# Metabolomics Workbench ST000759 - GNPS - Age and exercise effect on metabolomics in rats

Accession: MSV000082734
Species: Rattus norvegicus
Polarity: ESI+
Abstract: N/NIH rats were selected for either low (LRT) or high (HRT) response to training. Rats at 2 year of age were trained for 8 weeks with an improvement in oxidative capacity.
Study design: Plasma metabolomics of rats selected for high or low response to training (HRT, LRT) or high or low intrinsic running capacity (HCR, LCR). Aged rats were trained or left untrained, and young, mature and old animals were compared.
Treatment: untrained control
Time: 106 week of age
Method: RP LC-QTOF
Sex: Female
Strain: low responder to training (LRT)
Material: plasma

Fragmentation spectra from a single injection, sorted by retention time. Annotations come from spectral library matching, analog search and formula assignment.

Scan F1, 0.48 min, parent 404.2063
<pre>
| 69.036 | 7 |
| 83.051 | 3 |
| 93.071 | 8 | C7H9+
| 105.071 | 79 | C8H9+
| 111.045 | 4 | C6H7O2+
| 119.049 | 4 |
| 121.065 | 60 | C8H9O+
| 129.055 | 10 | C6H9O3+
| 147.065 | 13 | C6H11O4+
| 267.123 | 33 | C14H19O5+
| 281.103 | 8 | C14H17O6+
| 369.171 | 8 | C22H25O5+ (loss of H2O + NH3)
| 387.180 | 100 | C22H27O6+ (loss of NH3)
| 404.206 | 39 | C22H30NO6+ (precursor)
</pre>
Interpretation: Ion C22H30NO6+, likely [M+NH4]+ of C22H26O6; structure open.
Candidates for C22H26O6 [M+NH4]+, with the chance of each: 0.47 Cc1ccc(C2OC3COC(c4ccc(C)cc4)OC3C(C(O)CO)O2)cc1; 0.06 Cc1cccc(C2OC3COC(c4cccc(C)c4)OC3C(C(O)CO)O2)c1; 0.05 Cc1ccccc1C1OC2COC(c3ccccc3C)OC2C(C(O)CO)O1; 0.04 Cc1ccc(C2OCC(C3OC(c4ccc(C)cc4)OC3C(O)CO)O2)cc1; 0.38 other

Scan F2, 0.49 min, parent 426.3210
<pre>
| 145.100 | 2 |
| 159.117 | 2 | C12H15+
| 199.147 | 2 |
| 213.164 | 4 | C16H21+
| 227.144 | 2 | C16H19O+
| 227.179 | 2 | C17H23+
| 245.154 | 4 |
| 319.242 | 4 |
| 337.253 | 7 | C24H33O+ (loss of H11NO4)
| 355.264 | 100 | C24H35O2+ (loss of H9NO3)
| 373.274 | 51 | C24H37O3+ (loss of 2 H2O + NH3)
| 391.285 | 8 | C24H39O4+ (loss of H2O + NH3)
| 409.296 | 2 |
| 424.786 | 2 |
</pre>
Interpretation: Neutral formula C24H40O5 ([M+NH4]+); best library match cholic acid, SMILES CC(CCC(=O)O)C1CCC2C3C(O)CC4CC(O)CCC4(C)C3CC(O)C12C. Compound class: Steroids and steroid derivatives.

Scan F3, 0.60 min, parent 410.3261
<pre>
| 147.116 | 3 |
| 161.134 | 3 |
| 175.148 | 2 |
| 215.183 | 3 |
| 221.154 | 3 |
| 257.229 | 3 |
| 275.201 | 2 |
| 321.257 | 4 |
| 339.269 | 4 | C24H35O+ (loss of H9NO3)
| 357.279 | 100 | C24H37O2+ (loss of 2 H2O + NH3)
| 364.228 | 2 |
| 375.290 | 10 | C24H39O3+ (loss of H2O + NH3)
| 393.299 | 5 |
| 410.328 | 21 | C24H44NO4+ (precursor)
</pre>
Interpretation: ChenoDeoxyCholic acid, CC(CCC(=O)O)C1CCC2C3C(O)CC4CC(O)CCC4(C)C3CCC12C or a close isomer (C24H40O4, [M+NH4]+). Class: Steroids and steroid derivatives.
Candidates for C24H40O4 [M+NH4]+, with the chance of each: 0.30 Deoxycholic acid, CC(CCC(=O)O)C1CCC2C3CCC4CC(O)CCC4(C)C3CC(O)C12C; 0.11 ChenoDeoxyCholic acid, CC(CCC(=O)O)C1CCC2C3C(O)CC4CC(O)CCC4(C)C3CCC12C; 0.09 Hyodeoxycholic acid, CC(CCC(=O)O)C1CCC2C3CC(O)C4CC(O)CCC4(C)C3CCC12C; 0.05 11beta,12beta-Dihydroxy-5beta-cholan-24-oic Acid, CC(CCC(=O)O)C1CCC2C3CCC4CCCCC4(C)C3C(O)C(O)C12C; 0.05 CC(CCC(=O)O)C1CCC2C3CCC4CC(O)CCC4(C)C3C(O)CC12C; 0.40 other

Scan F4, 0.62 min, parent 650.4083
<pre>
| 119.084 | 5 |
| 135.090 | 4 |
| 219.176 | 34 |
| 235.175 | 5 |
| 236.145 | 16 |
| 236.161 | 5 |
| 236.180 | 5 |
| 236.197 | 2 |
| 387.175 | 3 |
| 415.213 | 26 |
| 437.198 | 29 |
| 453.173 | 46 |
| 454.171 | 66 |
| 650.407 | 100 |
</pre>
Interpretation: Unknown.

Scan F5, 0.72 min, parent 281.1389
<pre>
| 69.036 | 18 |
| 83.050 | 5 | C5H7O+
| 85.030 | 9 |
| 91.055 | 8 | C7H7+
| 105.071 | 13 | C8H9+
| 107.086 | 41 | C8H11+
| 111.045 | 5 | C6H7O2+
| 119.086 | 10 | C9H11+
| 129.055 | 7 | C6H9O3+
| 133.065 | 76 | C9H9O+
| 135.080 | 100 | C9H11O+
| 147.065 | 11 | C6H11O4+
| 263.133 | 5 |
| 281.140 | 92 | C15H21O5+ (precursor)
</pre>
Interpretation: Ion formula C15H21O5+; adduct and structure open.

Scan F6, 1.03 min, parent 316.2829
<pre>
| 71.086 | 2 |
| 81.071 | 4 |
| 95.087 | 3 |
| 123.117 | 3 |
| 133.101 | 3 |
| 141.127 | 3 |
| 175.147 | 2 |
| 235.241 | 3 |
| 245.225 | 10 |
| 253.255 | 4 |
| 263.237 | 13 | C18H31O+ (loss of 2 H2O + NH3)
| 281.248 | 100 | C18H33O2+ (loss of H2O + NH3)
| 299.259 | 47 | C18H35O3+ (loss of NH3)
| 316.282 | 11 | C18H38NO3+ (precursor)
</pre>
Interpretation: Ion C18H38NO3+, likely [M+NH4]+ of C18H34O3; structure open. Class: Fatty Acyls.
Candidates for C18H34O3 [M+NH4]+, with the chance of each: 0.19 10-Oxooctadecanoic acid, CCCCCCCCC(=O)CCCCCCCCC(=O)O; 0.13 FA 18:1+1O, CCCCCCCCC1OC1CCCCCCCC(=O)O; 0.10 9-Oxooctadecanoic acid, CCCCCCCCCC(=O)CCCCCCCC(=O)O; 0.03 8-oxo-octadecanoic acid, CCCCCCCCCCC(=O)CCCCCCC(=O)O; 0.03 12-Oxooctadecanoic acid, CCCCCCC(=O)CCCCCCCCCCC(=O)O; 0.52 other

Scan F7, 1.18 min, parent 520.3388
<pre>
| 86.097 | 3 | C5H12N+
| 104.107 | 9 | C5H14NO+
| 125.000 | 6 | C2H6O4P+
| 166.062 | 1 |
| 184.073 | 79 | C9H12O4+•
| 258.109 | 2 |
| 337.273 | 3 |
| 443.253 | 1 |
| 502.329 | 25 | C26H49NO6P+ (loss of H2O)
| 518.686 | 2 |
| 520.338 | 100 | C26H51NO7P+ (precursor)
</pre>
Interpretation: LPC 18:2, C26H50NO7P, [M+H]+; lysophosphatidylcholine by its class-specific fragments.

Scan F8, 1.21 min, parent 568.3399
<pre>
| 60.083 | 1 |
| 86.098 | 2 |
| 104.108 | 10 | C5H14NO+
| 125.000 | 3 | C2H6O4P+
| 166.063 | 1 |
| 184.073 | 43 | C5H15NO4P+
| 258.110 | 1 |
| 385.277 | 1 |
| 491.255 | 1 |
| 509.255 | 1 |
| 550.330 | 27 | C30H49NO6P+ (loss of H2O)
| 566.530 | 2 |
| 568.339 | 100 | C30H51NO7P+ (precursor)
</pre>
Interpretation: [M+H]+ of LPC 22:6, C30H50NO7P (rule-based lipid annotation).

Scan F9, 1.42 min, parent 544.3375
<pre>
| 86.097 | 1 | C5H12N+
| 104.108 | 5 | C5H14NO+
| 125.000 | 1 | C2H6O4P+
| 166.063 | 1 |
| 184.074 | 25 | C5H15NO4P+
| 258.111 | 1 |
| 485.255 | 3 |
| 526.330 | 12 | C28H49NO6P+ (loss of H2O)
| 544.340 | 100 | C28H51NO7P+ (precursor)
</pre>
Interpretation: [M+H]+ of LPC 20:4, C28H50NO7P (rule-based lipid annotation).

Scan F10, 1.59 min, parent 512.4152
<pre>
| 89.060 | 7 | C4H9O2+
| 133.086 | 14 | C6H13O3+
| 177.112 | 7 | C8H17O4+
| 221.138 | 2 |
| 239.149 | 2 |
| 283.175 | 2 |
| 309.191 | 1 |
| 327.202 | 57 | C14H31O8+
| 495.389 | 14 | C26H55O8+ (loss of NH3)
| 510.782 | 1 |
| 512.415 | 100 | C26H58NO8+ (precursor)
</pre>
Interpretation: Ion C26H58NO8+, likely [M+NH4]+ of C26H54O8; structure open. Class: Organooxygen compounds.
Candidates for C26H54O8 [M+NH4]+, with the chance of each: 0.14 Dodecylheptaglycol, CCCCCCCCCCCCOCCOCCOCCOCCOCCOCCOCCO; 0.07 CCCCCCCCCCC(C)OCCOCCOCCOCCOCCOCCOCCO (in silico); 0.06 CCCCCCCC(CCCC)OCCOCCOCCOCCOCCOCCOCCO; 0.73 other

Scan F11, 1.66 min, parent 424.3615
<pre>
| 89.061 | 15 |
| 133.086 | 23 |
| 151.097 | 2 |
| 155.011 | 5 |
| 177.113 | 6 |
| 195.124 | 3 |
| 239.150 | 100 | C10H23O6+
| 253.254 | 1 |
| 407.257 | 12 |
| 407.337 | 50 | C22H47O6+ (loss of NH3)
| 424.365 | 83 | C22H50NO6+ (precursor)
</pre>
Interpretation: Laureth-5, CCCCCCCCCCCCOCCOCCOCCOCCOCCO or a close isomer (C22H46O6, [M+NH4]+). Class: Organooxygen compounds.
Candidates for C22H46O6 [M+NH4]+, with the chance of each: 0.39 Laureth-5, CCCCCCCCCCCCOCCOCCOCCOCCOCCO; 0.04 CCCCCCCCCCC(C)OCCOCCOCCOCCOCCO; 0.57 other

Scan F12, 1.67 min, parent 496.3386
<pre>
| 60.084 | 2 |
| 71.074 | 1 |
| 86.098 | 5 |
| 104.108 | 21 | C5H14NO+
| 125.000 | 8 | C2H6O4P+
| 163.016 | 1 |
| 166.063 | 3 | C5H13NO3P+
| 184.073 | 66 | C5H15NO4P+
| 258.110 | 4 | C8H21NO6P+
| 313.275 | 9 | C19H37O3+
| 419.256 | 4 | C21H40O6P+ (loss of C3H11NO)
| 478.330 | 56 | C24H49NO6P+ (loss of H2O)
| 494.763 | 4 |
| 496.340 | 100 | C24H51NO7P+ (precursor)
</pre>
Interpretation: Fragments are those of a lysophosphatidylcholine. Mass fits LPC 16:0, C24H50NO7P, as [M+H]+.

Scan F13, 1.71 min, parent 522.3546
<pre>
| 60.083 | 1 |
| 86.098 | 3 |
| 104.108 | 15 | C5H14NO+
| 125.000 | 5 | C2H6O4P+
| 166.063 | 2 | C5H13NO3P+
| 184.073 | 51 | C5H15NO4P+
| 258.110 | 3 | C8H21NO6P+
| 339.290 | 5 | C21H39O3+
| 445.272 | 3 | C23H42O6P+ (loss of C3H11NO)
| 504.345 | 41 | C26H51NO6P+ (loss of H2O)
| 520.695 | 3 |
| 522.355 | 100 | C26H53NO7P+ (precursor)
</pre>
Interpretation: Level 3: LPC 18:1 | C26H52NO7P | [M+H]+.

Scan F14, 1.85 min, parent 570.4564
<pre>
| 89.061 | 7 | C4H9O2+
| 133.086 | 17 | C6H13O3+
| 177.112 | 10 | C8H17O4+
| 221.139 | 3 | C10H21O5+
| 265.167 | 2 |
| 283.176 | 3 |
| 327.201 | 4 | C14H31O8+
| 353.217 | 1 |
| 371.229 | 66 | C16H35O9+
| 511.279 | 10 |
| 512.361 | 3 |
| 553.432 | 11 | C29H61O9+ (loss of NH3)
| 568.641 | 1 |
| 570.458 | 100 | C29H64NO9+ (precursor)
</pre>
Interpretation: Ion C29H64NO9+, likely [M+NH4]+ of C29H60O9; structure open. Class: Organooxygen compounds.
Candidates for C29H60O9 [M+NH4]+, with the chance of each: 0.23 CCCCCCCCCCCC(C)OCCOCCOCCOCCOCCOCCOCCOCCO; 0.06 CCCCCCCCCCCCCOCCOCCOCCOCCOCCOCCOCCOCCO; 0.03 CCCCCCC(CCCCCC)OCCOCCOCCOCCOCCOCCOCCOCCO (in silico); 0.68 other

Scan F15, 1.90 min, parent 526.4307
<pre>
| 89.061 | 9 |
| 133.086 | 19 |
| 177.112 | 10 |
| 221.139 | 3 |
| 239.146 | 2 |
| 283.175 | 3 | C12H27O7+
| 309.190 | 1 |
| 327.202 | 69 | C14H31O8+
| 509.406 | 16 | C27H57O8+ (loss of NH3)
| 524.767 | 1 |
| 526.431 | 100 | C27H60NO8+ (precursor)
</pre>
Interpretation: Ion C27H60NO8+, likely [M+NH4]+ of C27H56O8; structure open. Class: Organooxygen compounds.

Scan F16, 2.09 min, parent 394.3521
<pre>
| 89.061 | 17 |
| 107.071 | 2 |
| 133.086 | 19 |
| 151.096 | 4 |
| 177.111 | 6 |
| 195.123 | 100 | C8H19O5+
| 376.134 | 1 |
| 377.328 | 70 | C21H45O5+ (loss of NH3)
| 394.354 | 49 | C21H48NO5+ (precursor)
</pre>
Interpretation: Ion C21H48NO5+, likely [M+NH4]+ of C21H44O5; structure open. Class: Organooxygen compounds.
Candidates for C21H44O5 [M+NH4]+, with the chance of each: 0.26 2-[2-[2-(2-tridecoxyethoxy)ethoxy]ethoxy]ethanol, CCCCCCCCCCCCCOCCOCCOCCOCCO; 0.03 2-[2-[2-[2-(11-methyldodecoxy)ethoxy]ethoxy]ethoxy]ethanol, CC(C)CCCCCCCCCCOCCOCCOCCOCCO; 0.71 other

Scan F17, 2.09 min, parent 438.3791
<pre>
| 89.061 | 16 |
| 133.086 | 28 |
| 151.096 | 3 |
| 177.113 | 8 |
| 195.123 | 4 |
| 221.138 | 1 |
| 239.150 | 100 | C10H23O6+
| 421.353 | 54 | C23H49O6+ (loss of NH3)
| 438.380 | 73 | C23H52NO6+ (precursor)
</pre>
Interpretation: Ion C23H52NO6+, likely [M+NH4]+ of C23H48O6; structure open. Class: Organooxygen compounds.
Candidates for C23H48O6 [M+NH4]+, with the chance of each: 0.20 2-[2-[2-[2-(2-tridecoxyethoxy)ethoxy]ethoxy]ethoxy]ethanol, CCCCCCCCCCCCCOCCOCCOCCOCCOCCO; 0.08 CCCCCCCCCCCC(C)OCCOCCOCCOCCOCCO (in silico); 0.03 CC(C)CC(C)CCCC(C)CCOCCOCCOCCOCCOCCO; 0.69 other

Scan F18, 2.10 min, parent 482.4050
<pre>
| 89.061 | 11 |
| 133.086 | 18 |
| 177.112 | 10 |
| 195.123 | 2 |
| 221.139 | 1 |
| 239.150 | 3 |
| 283.176 | 79 | C12H27O7+
| 465.380 | 31 | C25H53O7+ (loss of NH3)
| 482.406 | 100 | C25H56NO7+ (precursor)
</pre>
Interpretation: Ion C25H56NO7+, likely [M+NH4]+ of C25H52O7; structure open. Class: Organooxygen compounds.
Candidates for C25H52O7 [M+NH4]+, with the chance of each: 0.22 CCCCCCCCCCCCCOCCOCCOCCOCCOCCOCCO; 0.10 CCCCCCCCCCCC(C)OCCOCCOCCOCCOCCOCCO (in silico); 0.68 other

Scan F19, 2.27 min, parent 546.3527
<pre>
| 86.098 | 2 |
| 104.108 | 11 | C5H14NO+
| 146.982 | 7 | C2H5NaO4P+
| 341.307 | 12 | C21H41O3+
| 443.253 | 2 | C21H41NaO6P+
| 487.280 | 94 | C23H45NaO7P+ (loss of C3H9N)
| 544.614 | 2 |
| 546.353 | 100 | C26H54NNaO7P+ (precursor)
</pre>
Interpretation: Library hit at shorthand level: LPC 18:0 | C26H54NO7P | [M+Na]+. The spectrum gives chain length, not branching or attachment site. Compound class: lysophosphatidylcholine.

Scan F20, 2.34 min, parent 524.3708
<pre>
| 60.084 | 2 |
| 71.076 | 1 |
| 86.098 | 5 |
| 104.108 | 17 | C5H14NO+
| 125.000 | 9 | C2H6O4P+
| 163.016 | 1 |
| 166.063 | 5 | C5H13NO3P+
| 184.073 | 54 | C5H15NO4P+
| 258.111 | 8 | C8H21NO6P+
| 341.306 | 15 | C21H41O3+
| 447.288 | 7 | C23H44O6P+ (loss of C3H11NO)
| 506.360 | 83 | C26H53NO6P+ (loss of H2O)
| 522.707 | 7 |
| 524.371 | 100 | C26H55NO7P+ (precursor)
</pre>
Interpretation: lysophosphatidylcholine; LPC 18:0; C26H54NO7P; [M+H]+.

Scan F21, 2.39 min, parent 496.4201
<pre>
| 89.061 | 9 |
| 104.108 | 1 |
| 133.086 | 14 |
| 177.113 | 8 |
| 184.073 | 4 |
| 195.123 | 2 |
| 221.138 | 1 |
| 239.149 | 2 |
| 283.176 | 71 | C12H27O7+
| 478.330 | 2 |
| 479.394 | 23 | C26H55O7+ (loss of NH3)
| 496.422 | 100 | C26H58NO7+ (precursor)
</pre>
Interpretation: Ion C26H58NO7+, likely [M+NH4]+ of C26H54O7; structure open. Class: Organooxygen compounds.
Candidates for C26H54O7 [M+NH4]+, with the chance of each: 0.30 3,6,9,12,15,18-Hexaoxadotriacontan-1-ol, CCCCCCCCCCCCCCOCCOCCOCCOCCOCCOCCO; 0.07 CCCCCCCCCCCCC(C)OCCOCCOCCOCCOCCOCCO (in silico); 0.63 other

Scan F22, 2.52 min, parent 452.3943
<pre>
| 89.061 | 15 |
| 133.087 | 26 |
| 151.097 | 3 |
| 177.113 | 9 |
| 195.124 | 4 |
| 239.150 | 100 | C10H23O6+
| 435.370 | 51 | C24H51O6+ (loss of NH3)
| 452.397 | 87 | C24H54NO6+ (precursor)
</pre>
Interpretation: Ion C24H54NO6+, likely [M+NH4]+ of C24H50O6; structure open. Class: Organooxygen compounds.
Candidates for C24H50O6 [M+NH4]+, with the chance of each: 0.43 CCCCCCCCCCCCCCOCCOCCOCCOCCOCCO; 0.05 CCCCCCCCCCCCC(C)OCCOCCOCCOCCOCCO (in silico); 0.52 other

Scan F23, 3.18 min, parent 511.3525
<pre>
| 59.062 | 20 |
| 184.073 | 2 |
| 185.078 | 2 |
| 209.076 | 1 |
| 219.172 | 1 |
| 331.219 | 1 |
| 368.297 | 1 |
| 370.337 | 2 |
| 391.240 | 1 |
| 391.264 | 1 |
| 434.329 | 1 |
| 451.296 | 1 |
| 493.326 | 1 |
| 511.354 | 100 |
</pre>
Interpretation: No confident match or formula.

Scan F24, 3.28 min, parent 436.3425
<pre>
| 57.072 | 2 |
| 71.088 | 2 |
| 88.111 | 2 |
| 113.131 | 3 |
| 149.023 | 57 | C8H5O3+
| 167.034 | 10 | C8H7O4+
| 252.131 | 1 |
| 261.151 | 4 |
| 271.973 | 1 |
| 279.162 | 7 |
| 391.284 | 63 | C24H39O4+ (loss of C2H7N)
| 401.343 | 1 |
| 419.315 | 1 |
| 436.342 | 100 | C26H46NO4+ (precursor)
</pre>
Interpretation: Ion C26H46NO4+, likely [M+NH4]+ of C26H42O4; structure open. Class: Benzene and substituted derivatives.

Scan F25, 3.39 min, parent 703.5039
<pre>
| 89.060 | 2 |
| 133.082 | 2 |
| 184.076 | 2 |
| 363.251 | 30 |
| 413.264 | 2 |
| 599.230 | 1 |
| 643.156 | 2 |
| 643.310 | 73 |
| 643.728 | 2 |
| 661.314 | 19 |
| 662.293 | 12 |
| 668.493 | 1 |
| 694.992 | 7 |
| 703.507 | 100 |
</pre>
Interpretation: No annotation.

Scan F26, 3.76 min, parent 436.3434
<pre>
| 57.072 | 1 |
| 71.087 | 2 |
| 84.082 | 1 |
| 100.113 | 5 |
| 101.112 | 1 |
| 113.132 | 3 | C8H17+
| 149.023 | 58 | C8H5O3+
| 167.033 | 12 |
| 261.143 | 1 |
| 261.158 | 1 |
| 279.157 | 12 |
| 391.285 | 64 | C24H39O4+ (loss of C2H7N)
| 419.393 | 1 |
| 436.341 | 100 | C26H46NO4+ (precursor)
</pre>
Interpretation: Ion C26H46NO4+, likely [M+NH4]+ of C26H42O4; structure open. Class: Benzene and substituted derivatives.

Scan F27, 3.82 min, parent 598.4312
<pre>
| 405.372 | 100 | C27H49O2+
| 429.372 | 5 | C29H49O2+
| 447.390 | 3 |
| 470.368 | 2 |
| 471.389 | 3 |
| 499.372 | 2 |
| 501.395 | 2 |
| 509.358 | 1 |
| 527.376 | 2 |
| 545.386 | 13 | C33H53O6+ (loss of 2 H2O + NH3)
| 581.268 | 1 |
| 581.402 | 8 |
| 598.432 | 35 | C33H60NO8+ (precursor)
</pre>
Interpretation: Ion C33H60NO8+, likely [M+NH4]+ of C33H56O8; structure open.
Candidates for C33H56O8 [M+NH4]+, with the chance of each: 0.21 CCCCCCCCCCCCCCCCCCCCCc1cc(O)cc(OC2OC(C(=O)O)C(O)C(O)C2O)c1 (in silico); 0.79 other

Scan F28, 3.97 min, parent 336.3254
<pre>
| 55.058 | 3 |
| 69.070 | 3 | C5H9+
| 81.071 | 4 | C6H9+
| 83.086 | 4 | C6H11+
| 95.086 | 4 | C7H11+
| 109.103 | 4 |
| 121.101 | 3 | C9H13+
| 123.118 | 3 |
| 135.115 | 3 |
| 149.133 | 3 | C11H17+
| 240.234 | 3 | C15H30NO+ (loss of C7H12)
| 301.288 | 13 | C22H37+ (loss of H2O + NH3)
| 319.300 | 47 | C22H39O+ (loss of NH3)
| 336.327 | 100 | C22H42NO+ (precursor)
</pre>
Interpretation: Ion formula C22H42NO+; adduct and structure open.

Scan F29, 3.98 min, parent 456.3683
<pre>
| 127.075 | 4 |
| 315.305 | 17 | C23H39+
| 317.320 | 7 | C23H41+
| 333.315 | 38 | C23H41O+
| 335.332 | 5 | C23H43O+
| 343.299 | 3 |
| 351.327 | 50 | C23H43O2+
| 361.310 | 15 | C24H41O2+ (loss of C2H9NO3)
| 377.342 | 3 |
| 379.322 | 7 | C24H43O3+ (loss of C2H7NO2)
| 395.354 | 8 | C25H47O3+ (loss of CH3NO2)
| 421.330 | 7 | C26H45O4+ (loss of H2O + NH3)
| 439.341 | 100 | C26H47O5+ (loss of NH3)
| 456.368 | 54 | C26H50NO5+ (precursor)
</pre>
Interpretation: Ion C26H50NO5+, likely [M+NH4]+ of C26H46O5; structure open. Class: Fatty Acyls.
Candidates for C26H46O5 [M+NH4]+, with the chance of each: 0.46 CCCCCCCCCCCCCCCCCC=C1CC(CO)(COC(C)=O)OC1=O; 0.54 other

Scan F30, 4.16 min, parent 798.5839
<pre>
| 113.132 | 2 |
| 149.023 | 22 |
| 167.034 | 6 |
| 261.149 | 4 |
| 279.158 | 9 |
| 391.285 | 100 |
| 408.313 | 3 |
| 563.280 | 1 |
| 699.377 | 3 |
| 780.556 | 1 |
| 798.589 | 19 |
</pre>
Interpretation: Unknown.
